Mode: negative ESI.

spec = Spectrum(Spectrum=1, PrecursorMz=483.2089, ChargeState="1-", peak_mz=[59.014,71.014,73.030,85.030,87.009,89.024,101.025,103.040,119.035,131.035,143.035,163.061,205.072,423.188], int=[999,300,374,132,92,238,526,214,146,94,106,873,198,138], label=["C2H3O2-","C3H3O2-","C3H5O2-","C4H5O2-","C3H3O3-","C3H5O3-","C4H5O3-","C4H7O3-","C4H7O4-","C5H7O4-","C6H7O4-","C6H11O5-","C8H13O6-","C18H31O11- (loss of C2H4O2)"])
Ion formula C20H35O13-; adduct and structure open. Confidence 0.97. Collision energy 27.5.

spec = Spectrum(Spectrum=2, PrecursorMz=487.0889, ChargeState="1-", peak_mz=[59.014,87.009,112.988,134.038,135.045,160.041,161.025,161.044,179.035,191.056,193.051,219.030,267.066,293.030], int=[366,251,424,781,799,636,291,399,631,369,999,308,364,228], label=["C2H3O2-","C3H3O3-","C4HO4-","C8H6O2-•","C8H7O2-","","C9H5O3-","","C9H7O4-","C7H11O6-","C10H9O4-","C11H7O5-","C16H11O4-","C13H9O8-"])
Ion formula C23H19O12-; adduct and structure open. Class: Carboxylic acids and derivatives. Confidence 1.00. Collision energy 27.5.

spec = Spectrum(Spectrum=3, PrecursorMz=487.3434, ChargeState="1-", peak_mz=[61.988,68.936,78.022,114.010,342.283,425.341,443.353,487.343], int=[13,7,7,8,10,16,60,999], label=["","","","","","C29H45O2- (loss of CH2O3)","C29H47O3- (loss of CO2)","C30H47O5- (precursor)"])
Ion formula C30H47O5-; adduct and structure open. Confidence 0.98. Collision energy 27.5.

spec = Spectrum(Spectrum=4, PrecursorMz=485.3277, ChargeState="1-", peak_mz=[57.034,61.988,73.029,87.045,175.041,186.984,367.303,397.312,411.327,413.307,423.333,441.338,467.317,485.328], int=[7,7,25,27,8,11,17,28,12,26,12,24,9,999], label=["C3H5O-","","C3H5O2-","C4H7O2-","C10H7O3-","","C26H39O-","C27H41O2- (loss of C3H4O3)","C28H43O2- (loss of C2H2O3)","C27H41O3- (loss of C3H4O2)","","C29H45O3- (loss of CO2)","C30H43O4- (loss of H2O)","C30H45O5- (precursor)"])
Ion formula C30H45O5-; adduct and structure open. Confidence 0.99. Collision energy 27.5.

spec = Spectrum(Spectrum=5, PrecursorMz=484.1463, ChargeState="1-", peak_mz=[59.014,71.014,73.029,89.025,99.009,101.024,130.066,144.046,144.082,146.061,160.077,188.072,440.157,484.147], int=[470,388,225,516,325,240,227,264,288,653,451,429,336,999], label=["C2H3O2-","C3H3O2-","C3H5O2-","C3H5O3-","C4H3O3-","C4H5O3-","C9H8N-","C9H6NO-","C10H10N-","C9H8NO-","C10H10NO-","C11H10NO2-","C20H26NO10- (loss of CO2)","C21H26NO12- (precursor)"])
Likely formula C21H27NO12 ([M-H]-, ion C21H26NO12-). Confidence 0.98. Collision energy 27.5.

spec = Spectrum(Spectrum=6, PrecursorMz=489.1621, ChargeState="1-", peak_mz=[59.014,71.014,87.009,89.024,101.025,133.030,135.045,138.020,147.045,161.025,165.077,179.035,269.082,489.161], int=[215,103,52,114,82,263,795,161,148,999,61,416,58,683], label=["C2H3O2-","C3H3O2-","C3H3O3-","C3H5O3-","C4H5O3-","C8H5O2-","C8H7O2-","","C9H7O2-","C9H5O3-","C6H13O5-","C9H7O4-","","C21H29O13- (precursor)"])
Likely formula C21H30O13 ([M-H]-, ion C21H29O13-). Class: Fatty Acyls. Confidence 0.97. Collision energy 27.5.
Possible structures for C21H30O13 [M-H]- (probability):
CC(O)C(O)C(O)C(O)COC1OC(COC(=O)C=Cc2ccc(O)c(O)c2)C(O)C(O)C1O 0.30
other 0.70

spec = Spectrum(Spectrum=7, PrecursorMz=490.1573, ChargeState="1-", peak_mz=[59.014,61.988,74.025,133.030,135.045,161.025,179.035,427.161], int=[98,999,48,53,111,191,70,376], label=["C2H3O2-","","C2H4NO2-","C8H5O2-","C8H7O2-","C9H5O3-","C9H7O4-",""])
Level 4: C20H28NO13-. Collision energy 27.5.

spec = Spectrum(Spectrum=8, PrecursorMz=485.1781, ChargeState="1-", peak_mz=[59.014,71.014,73.029,85.030,89.025,101.025,113.025,161.072,175.088,189.067,203.083,221.067,305.114,485.178], int=[274,251,84,86,117,149,101,735,256,999,236,87,130,977], label=["C2H3O2-","C3H3O2-","C3H5O2-","C4H5O2-","C3H5O3-","C4H5O3-","C5H5O3-","C9H9N2O-","C10H11N2O-","C10H9N2O2-","C11H11N2O2-","C8H13O7-","C15H17N2O5-","C21H29N2O11- (precursor)"])
Likely formula C21H30N2O11 ([M-H]-, ion C21H29N2O11-). Confidence 0.94. Collision energy 27.5.

spec = Spectrum(Spectrum=9, PrecursorMz=489.0681, ChargeState="1-", peak_mz=[87.009,109.030,115.004,119.050,129.035,130.999,146.037,147.045,149.009,159.045,175.025,269.082,313.072,339.051], int=[166,162,38,51,98,37,49,999,106,113,76,315,316,55], label=["C3H3O3-","C6H5O2-","","C8H7O-","C9H5O-","","","C9H7O2-","C4H5O6-","C10H7O2-","C6H7O6-","C16H13O4-","C17H13O6-","C18H11O7-"])
Tentative composition C22H17O13-. Confidence 0.82. Collision energy 27.5.
Possible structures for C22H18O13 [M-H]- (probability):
O=C(OC(C(=O)O)C(OC(=O)c1ccccc1)C(=O)OC(=O)C(O)C(O)C(=O)O)c1ccccc1 0.06
O=C(O)C(O)C(OC(C(=O)O)(C(=O)c1ccccc1)C(O)(C(=O)O)C(=O)c1ccccc1)C(=O)O 0.06
O=C(O)C(O)C(OC(=O)C(O)(C(=O)c1ccccc1)C(O)(C(=O)O)C(=O)c1ccccc1)C(=O)O 0.05
O=C(OC(C(=O)O)C(OC(=O)c1ccccc1)C(=O)OC(C(=O)O)C(O)C(=O)O)c1ccccc1 0.04
other 0.79

spec = Spectrum(Spectrum=10, PrecursorMz=491.1411, ChargeState="1-", peak_mz=[59.014,83.014,120.997,121.030,123.009,131.035,135.046,138.032,153.056,166.999,182.022,197.046,329.088,359.099], int=[36,551,34,39,194,42,44,303,140,99,383,999,84,178], label=["","C4H3O2-","","","","C5H7O4-","C8H7O2-","C7H6O3-•","C8H9O3-","","C8H6O5-•","C9H9O5-","C14H17O9-","C15H19O10-"])
Likely formula C20H28O14 ([M-H]-, ion C20H27O14-). Confidence 0.98. Collision energy 27.5.

spec = Spectrum(Spectrum=11, PrecursorMz=489.2347, ChargeState="1-", peak_mz=[59.014,61.988,69.035,71.014,85.030,89.024,101.025,112.017,113.025,119.035,131.035,213.150,293.088,489.234], int=[450,66,253,232,57,166,129,40,625,47,58,249,115,999], label=["C2H3O2-","","C4H5O-","C3H3O2-","C4H5O2-","C3H5O3-","C4H5O3-","","C5H5O3-","C4H7O4-","C5H7O4-","C12H21O3-","C11H17O9-","C23H37O11- (precursor)"])
Tentative composition C23H37O11-. Confidence 0.83. Collision energy 27.5.

spec = Spectrum(Spectrum=12, PrecursorMz=489.2712, ChargeState="1-", peak_mz=[59.014,71.014,85.029,89.025,101.025,113.025,155.108,171.103,211.134,229.145,291.196,309.206,327.218,489.271], int=[206,109,49,53,59,43,70,87,112,250,58,50,104,999], label=["C2H3O2-","C3H3O2-","C4H5O2-","C3H5O3-","C4H5O3-","C5H5O3-","C9H15O2-","C9H15O3-","C12H19O3-","C12H21O4-","C18H27O3-","C18H29O4-","C18H31O5-","C24H41O10- (precursor)"])
Ion formula C24H41O10-; adduct and structure open. Class: Fatty Acyls. Confidence 0.99. Collision energy 27.5.

spec = Spectrum(Spectrum=13, PrecursorMz=489.3226, ChargeState="1-", peak_mz=[57.035,69.034,107.050,109.066,333.281,357.278,373.311,374.312,385.310,401.342,427.322,445.332,446.337,489.323], int=[62,39,57,689,25,21,250,22,68,28,103,565,49,999], label=["C3H5O-","C4H5O-","C7H7O-","C7H9O-","","","C25H41O2-","","","C27H45O2- (loss of C2O4)","C28H43O3- (loss of CH2O3)","C28H45O4- (loss of CO2)","","C29H45O6- (precursor)"])
Likely formula C29H46O6 ([M-H]-, ion C29H45O6-). Confidence 0.93. Collision energy 27.5.

spec = Spectrum(Spectrum=14, PrecursorMz=489.1965, ChargeState="1-", peak_mz=[59.014,71.014,73.030,85.030,89.025,99.009,101.025,113.025,131.035,147.045,149.046,161.046,357.156,489.199], int=[999,719,257,134,872,255,474,195,141,376,443,190,210,895], label=["C2H3O2-","C3H3O2-","C3H5O2-","C4H5O2-","C3H5O3-","C4H3O3-","C4H5O3-","C5H5O3-","C5H7O4-","","C5H9O5-","C6H9O5-","C17H25O8-","C22H33O12- (precursor)"])
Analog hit: Darendoside A | OCC1OC(OCCc2ccc(O)cc2)C(OC2OCC(O)(CO)C2O)C(O)C1O | [M-H]- | delta +58.0419 | +C3H6O. Likely C22H34O12, observed as [M-H]-. The link is tentative. Collision energy 27.5.

spec = Spectrum(Spectrum=15, PrecursorMz=491.0968, ChargeState="1-", peak_mz=[59.014,61.988,71.014,134.038,135.045,150.032,161.025,165.056,179.035,193.051,195.066,235.061,357.146,455.120], int=[207,99,94,114,827,242,199,189,999,118,141,140,93,306], label=["C2H3O2-","","C3H3O2-","C8H6O2-•","C8H7O2-","C8H6O3-•","C9H5O3-","C9H9O3-","C9H7O4-","C10H9O4-","C10H11O4-","C12H11O5-","","C20H23O12- (loss of HCl)"])
Likely formula C20H24O12 ([M+Cl]-, ion C20H24ClO12-). Confidence 0.84. Collision energy 27.5.

spec = Spectrum(Spectrum=16, PrecursorMz=484.1460, ChargeState="1-", peak_mz=[59.014,71.014,73.030,89.024,99.009,101.025,144.046,144.082,146.061,160.077,177.019,188.072,440.156,484.146], int=[456,361,200,448,270,213,251,248,637,430,695,420,303,999], label=["C2H3O2-","C3H3O2-","C3H5O2-","C3H5O3-","C4H3O3-","C4H5O3-","C9H6NO-","C10H10N-","C9H8NO-","C10H10NO-","C9H5O4-","C11H10NO2-","C20H26NO10- (loss of CO2)","C21H26NO12- (precursor)"])
Likely formula C21H27NO12 ([M-H]-, ion C21H26NO12-). Confidence 0.99. Collision energy 27.5.

spec = Spectrum(Spectrum=17, PrecursorMz=489.1617, ChargeState="1-", peak_mz=[57.035,59.014,89.025,99.045,101.025,125.025,134.038,147.045,149.061,153.020,168.043,183.066,193.050,235.061], int=[491,250,124,312,186,140,183,116,106,153,238,999,123,136], label=["C3H5O-","C2H3O2-","C3H5O3-","C5H7O2-","C4H5O3-","C6H5O3-","C8H6O2-•","C9H7O2-","C9H9O2-","C7H5O4-","C8H8O4-•","C9H11O4-","C10H9O4-","C12H11O5-"])
Ion formula C21H29O13-; adduct and structure open. Class: Saccharolipids. Confidence 1.00. Collision energy 27.5.

spec = Spectrum(Spectrum=18, PrecursorMz=489.1769, ChargeState="1-", peak_mz=[190.027,199.076,229.051,243.066,244.073,327.124,328.127,489.177], int=[73,100,31,155,46,999,70,126], label=["","C13H11O2-","","C14H11O4-","","C19H19O5-","","C25H29O10- (precursor)"])
Likely formula C25H30O10 ([M-H]-, ion C25H29O10-). Confidence 0.97. Collision energy 27.5.

spec = Spectrum(Spectrum=19, PrecursorMz=485.3235, ChargeState="1-", peak_mz=[57.034,84.046,101.072,109.041,112.041,125.036,127.051,128.036,143.108,145.062,339.253,485.324], int=[22,70,51,79,40,37,321,97,34,704,101,999], label=["","C4H6NO-","C4H9N2O-","C5H5N2O-","C5H6NO2-","C5H5N2O2-","C5H7N2O2-","C5H6NO3-","C8H15O2-","C5H9N2O3-","C20H35O4-","C25H45N2O7- (precursor)"])
Likely formula C25H46N2O7 ([M-H]-, ion C25H45N2O7-). Confidence 0.99. Collision energy 27.5.

spec = Spectrum(Spectrum=20, PrecursorMz=483.2733, ChargeState="1-", peak_mz=[78.959,152.996,227.033,255.233,256.237,483.273], int=[73,141,32,999,47,268], label=["O3P-","C3H6O5P-","","C16H31O2-","","C22H44O9P- (precursor)"])
LPG 16:0, C22H45O9P, [M-H]-; lysophosphatidylglycerol by its class-specific fragments. Collision energy 27.5.

spec = Spectrum(Spectrum=21, PrecursorMz=485.3276, ChargeState="1-", peak_mz=[97.066,137.097,373.274,389.285,393.318,405.317,406.319,409.311,411.327,423.326,437.306,455.318,467.316,485.328], int=[15,12,14,49,18,145,12,10,30,16,25,67,52,999], label=["","C9H13O-","","C28H37O- (loss of C2H8O4)","C28H41O- (loss of C2H4O4)","C29H41O- (loss of CH4O4)","","C28H41O2- (loss of C2H4O3)","","C29H43O2- (loss of CH2O3)","C29H41O3- (loss of CH4O2)","C29H43O4- (loss of CH2O)","C30H43O4- (loss of H2O)","C30H45O5- (precursor)"])
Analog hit: Bartogenic Acid | CC1(C)CCC2(C(=O)O)CCC3(C)C(=CCC4C5(C)CC(O)C(O)C(C)(C(=O)O)C5CCC43C)C2C1O | [M-H]- | delta -31.9898 | -O2. So [M-H]- of C30H46O5. Treat the relationship as a lead only. Collision energy 27.5.

spec = Spectrum(Spectrum=22, PrecursorMz=483.2732, ChargeState="1-", peak_mz=[78.959,152.996,227.032,255.233,256.237,483.273], int=[116,218,38,999,50,362], label=["O3P-","C3H6O5P-","","C16H31O2-","","C22H44O9P- (precursor)"])
LPG 16:0, C22H45O9P, [M-H]-; lysophosphatidylglycerol by its class-specific fragments. The spectrum gives chain length, not branching or attachment site. Collision energy 27.5.

spec = Spectrum(Spectrum=23, PrecursorMz=483.2008, ChargeState="1-", peak_mz=[59.014,61.988,69.071,71.014,73.030,85.030,101.025,113.024,161.046,291.181,315.180,423.223,447.224,483.200], int=[270,83,160,182,86,117,162,81,98,152,69,224,514,999], label=["C2H3O2-","","C5H9-","C3H3O2-","C3H5O2-","C4H5O2-","C4H5O3-","C5H5O3-","C6H9O5-","C14H27O6-","C16H27O6-","C19H35O10- (loss of C2HCl)","C21H35O10- (loss of HCl)","C21H36ClO10- (precursor)"])
Ion formula C21H36ClO10-; adduct and structure open. Class: Prenol lipids. Confidence 0.99. Collision energy 27.5.

spec = Spectrum(Spectrum=24, PrecursorMz=487.1465, ChargeState="1-", peak_mz=[59.014,85.066,108.022,109.030,113.061,115.040,135.009,152.012,153.020,167.035,315.072,329.088,357.083,487.146], int=[76,65,999,756,143,147,63,927,310,193,122,70,312,664], label=["C2H3O2-","C5H9O-","C6H4O2-•","C6H5O2-","C6H9O2-","C5H7O3-","","C7H4O4-•","C7H5O4-","C8H7O4-","C13H15O9-","C14H17O9-","C15H17O10-","C21H27O13- (precursor)"])
Likely formula C21H28O13 ([M-H]-, ion C21H27O13-). Confidence 0.97. Collision energy 27.5.

spec = Spectrum(Spectrum=25, PrecursorMz=489.2344, ChargeState="1-", peak_mz=[183.139,195.139,213.150,214.153], int=[123,106,999,35], label=["C11H19O2-","C12H19O2-","C12H21O3-",""])
Level 4: C23H37O11-. Collision energy 27.5.

spec = Spectrum(Spectrum=26, PrecursorMz=491.1775, ChargeState="1-", peak_mz=[59.014,71.014,73.030,85.030,89.025,93.035,101.025,103.040,119.035,121.030,123.045,125.025,163.062,307.104], int=[312,139,55,48,98,154,128,106,49,577,999,93,106,140], label=["C2H3O2-","C3H3O2-","C3H5O2-","C4H5O2-","C3H5O3-","C6H5O-","C4H5O3-","C4H7O3-","C4H7O4-","C7H5O2-","C7H7O2-","C6H5O3-","C6H11O5-","C12H19O9-"])
Ion formula C21H31O13-; adduct and structure open. Confidence 1.00. Collision energy 27.5.

spec = Spectrum(Spectrum=27, PrecursorMz=487.1615, ChargeState="1-", peak_mz=[59.014,71.014,93.035,117.035,119.050,121.030,133.066,145.030,161.061,163.040,177.056,205.051,235.061,265.072], int=[158,83,64,166,900,62,224,786,470,935,292,612,522,999], label=["C2H3O2-","C3H3O2-","C6H5O-","C8H5O-","C8H7O-","C7H5O2-","C9H9O-","C9H5O2-","C10H9O2-","C9H7O3-","C10H9O3-","C11H9O4-","C12H11O5-","C13H13O6-"])
Likely formula C25H28O10 ([M-H]-, ion C25H27O10-). Confidence 0.94. Collision energy 27.5.
Possible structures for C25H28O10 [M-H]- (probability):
COc1cc(C=CCOC2OC(COC(=O)C=Cc3ccc(O)cc3)C(O)C(O)C2O)ccc1O (in silico) 0.13
other 0.87

spec = Spectrum(Spectrum=28, PrecursorMz=489.1044, ChargeState="1-", peak_mz=[59.014,109.030,119.050,129.035,146.037,147.045,149.046,159.045,229.014,269.082,295.061,313.072,339.051,489.105], int=[149,261,59,98,72,999,97,214,69,430,85,213,301,126], label=["C2H3O2-","C6H5O2-","C8H7O-","C9H5O-","","C9H7O2-","C5H9O5-","C10H7O2-","","C16H13O4-","C17H11O5-","C17H13O6-","C18H11O7-","C23H21O12- (precursor)"])
Likely formula C23H22O12 ([M-H]-, ion C23H21O12-). Confidence 1.00. Collision energy 27.5.

spec = Spectrum(Spectrum=29, PrecursorMz=489.1770, ChargeState="1-", peak_mz=[162.032,190.027,199.077,229.050,230.058,243.066,244.074,327.124,328.127,489.177], int=[34,100,149,53,31,240,74,999,79,428], label=["","C10H6O4-•","C13H11O2-","C13H9O4-","","C14H11O4-","","C19H19O5-","","C25H29O10- (precursor)"])
Likely formula C25H30O10 ([M-H]-, ion C25H29O10-). Confidence 0.97. Collision energy 27.5.

spec = Spectrum(Spectrum=30, PrecursorMz=486.3078, ChargeState="1-", peak_mz=[57.035,59.014,84.046,102.056,128.036,130.088,143.108,146.046,211.171,313.276,339.254,357.265,468.299,486.307], int=[49,38,42,673,804,51,70,503,39,43,61,139,48,999], label=["C3H5O-","C2H3O2-","C4H6NO-","C4H8NO2-","C5H6NO3-","C6H12NO2-","C8H15O2-","C5H8NO4-","C13H23O2-","C19H37O3-","C20H35O4-","C20H37O5-","C25H42NO7- (loss of H2O)","C25H44NO8- (precursor)"])
Likely formula C25H45NO8 ([M-H]-, ion C25H44NO8-). Class: Carboxylic acids and derivatives. Confidence 0.95. Collision energy 27.5.

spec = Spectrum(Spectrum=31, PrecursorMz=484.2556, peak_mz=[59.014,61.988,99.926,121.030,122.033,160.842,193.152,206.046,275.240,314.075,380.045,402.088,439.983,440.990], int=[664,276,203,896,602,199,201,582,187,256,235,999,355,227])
Unknown. Collision energy 27.5.

spec = Spectrum(Spectrum=32, PrecursorMz=489.2711, ChargeState="1-", peak_mz=[59.014,71.014,85.030,89.024,101.025,113.025,119.035,171.103,201.113,271.025,300.028,301.035,309.208,489.271], int=[386,182,64,109,91,57,36,37,211,41,96,42,50,999], label=["C2H3O2-","C3H3O2-","C4H5O2-","C3H5O3-","C4H5O3-","C5H5O3-","C4H7O4-","C9H15O3-","C10H17O4-","","","","C18H29O4-","C24H41O10- (precursor)"])
Likely formula C24H42O10 ([M-H]-, ion C24H41O10-). Confidence 0.97. Collision energy 27.5.

spec = Spectrum(Spectrum=33, PrecursorMz=489.1977, ChargeState="1-", peak_mz=[59.014,71.014,73.030,85.030,89.025,99.009,101.025,113.025,139.077,147.045,149.046,161.046,357.156,489.199], int=[999,584,227,189,337,150,377,191,319,379,130,272,160,917], label=["C2H3O2-","C3H3O2-","C3H5O2-","C4H5O2-","C3H5O3-","C4H3O3-","C4H5O3-","C5H5O3-","","","C5H9O5-","C6H9O5-","C17H25O8-","C22H33O12- (precursor)"])
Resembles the [M-H]- spectrum of a known compound (CC1(C)C2CC=C(COC3OC(COC4OCC(O)(CO)C4O)C(O)C(O)C3O)C1C2, m/z 445.2079); the precursor differs by +CO2. So [M-H]- of C22H34O12. Likely change: a carboxyl group added. Treat the relationship as a lead only. Collision energy 27.5.

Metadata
Study organism: Clematis chinensis
MS platform: Q Exactive
Data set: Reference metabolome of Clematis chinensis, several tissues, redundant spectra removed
